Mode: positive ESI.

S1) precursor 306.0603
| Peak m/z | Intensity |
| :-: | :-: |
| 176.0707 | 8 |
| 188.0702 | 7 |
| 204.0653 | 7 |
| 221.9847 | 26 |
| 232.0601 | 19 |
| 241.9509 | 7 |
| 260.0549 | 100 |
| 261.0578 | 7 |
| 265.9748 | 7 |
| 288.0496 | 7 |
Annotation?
Ion formula probably C14H12NO7+. Retention time: 149 s.

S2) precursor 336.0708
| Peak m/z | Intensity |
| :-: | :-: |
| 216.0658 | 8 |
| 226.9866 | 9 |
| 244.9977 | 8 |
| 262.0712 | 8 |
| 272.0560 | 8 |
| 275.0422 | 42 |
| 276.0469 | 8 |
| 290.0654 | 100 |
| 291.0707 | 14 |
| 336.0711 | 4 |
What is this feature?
Likely formula C15H13NO8 ([M+H]+, ion C15H14NO8+). Retention time: 150 s.

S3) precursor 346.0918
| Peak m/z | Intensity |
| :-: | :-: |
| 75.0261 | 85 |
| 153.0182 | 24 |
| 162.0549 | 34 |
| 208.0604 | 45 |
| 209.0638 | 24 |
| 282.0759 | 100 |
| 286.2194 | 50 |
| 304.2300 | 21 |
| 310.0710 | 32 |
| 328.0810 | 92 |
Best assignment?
Likely formula C17H15NO7 ([M+H]+, ion C17H16NO7+). Retention time: 151 s.

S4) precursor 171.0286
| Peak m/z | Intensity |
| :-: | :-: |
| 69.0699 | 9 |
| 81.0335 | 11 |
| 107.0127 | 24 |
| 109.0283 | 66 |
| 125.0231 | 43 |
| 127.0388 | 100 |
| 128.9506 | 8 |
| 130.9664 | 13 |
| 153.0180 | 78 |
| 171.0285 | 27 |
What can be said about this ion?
Neutral formula C7H6O5 ([M+H]+); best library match Gallic acid, SMILES O=C(O)c1cc(O)c(O)c(O)c1. Compound class: Benzenoids / Benzene and substituted derivatives. Retention time: 152 s.

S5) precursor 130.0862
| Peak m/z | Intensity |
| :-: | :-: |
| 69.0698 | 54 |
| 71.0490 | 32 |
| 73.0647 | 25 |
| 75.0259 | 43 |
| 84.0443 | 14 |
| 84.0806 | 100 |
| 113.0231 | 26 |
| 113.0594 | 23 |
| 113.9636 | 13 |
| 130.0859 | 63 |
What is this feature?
Likely formula C6H11NO2 ([M+H]+, ion C6H12NO2+). Retention time: 153 s.

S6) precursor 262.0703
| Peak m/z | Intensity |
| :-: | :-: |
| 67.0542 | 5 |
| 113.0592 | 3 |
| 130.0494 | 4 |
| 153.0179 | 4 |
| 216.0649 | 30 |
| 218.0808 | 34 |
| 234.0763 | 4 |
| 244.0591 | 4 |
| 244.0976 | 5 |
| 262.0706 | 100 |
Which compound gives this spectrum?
Likely formula C13H11NO5 ([M+H]+, ion C13H12NO5+). Retention time: 153 s.

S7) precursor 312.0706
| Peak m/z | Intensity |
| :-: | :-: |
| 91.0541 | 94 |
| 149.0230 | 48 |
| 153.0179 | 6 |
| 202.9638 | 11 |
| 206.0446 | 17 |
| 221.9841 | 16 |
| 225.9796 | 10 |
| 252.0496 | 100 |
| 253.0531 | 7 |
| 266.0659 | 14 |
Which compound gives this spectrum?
Likely formula C13H13NO8 ([M+H]+, ion C13H14NO8+). Class: Carboxylic acids and derivatives. Retention time: 154 s.

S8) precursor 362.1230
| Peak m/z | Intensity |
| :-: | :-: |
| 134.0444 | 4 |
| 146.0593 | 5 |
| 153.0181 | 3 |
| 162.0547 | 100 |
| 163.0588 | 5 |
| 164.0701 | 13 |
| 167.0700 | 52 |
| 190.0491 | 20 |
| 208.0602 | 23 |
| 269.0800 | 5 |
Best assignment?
Likely formula C18H19NO7 ([M+H]+, ion C18H20NO7+). Class: Tetrahydroisoquinolines. Retention time: 157 s.
Candidates for C18H19NO7 [M+H]+, with the chance of each: 0.16 COc1cc(C2NC(C(=O)O)Cc3cc(O)c(O)cc32)cc(OC)c1O (in silico); 0.84 other

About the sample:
Organisms in the study include: Bacteria, Fungi
Acquired on: Q Exactive Plus
Material: wood shavings extract
Extract: 50% methanol soak
Method: reverse phase LC-MS/MS, Q Exactive Plus
Dataset: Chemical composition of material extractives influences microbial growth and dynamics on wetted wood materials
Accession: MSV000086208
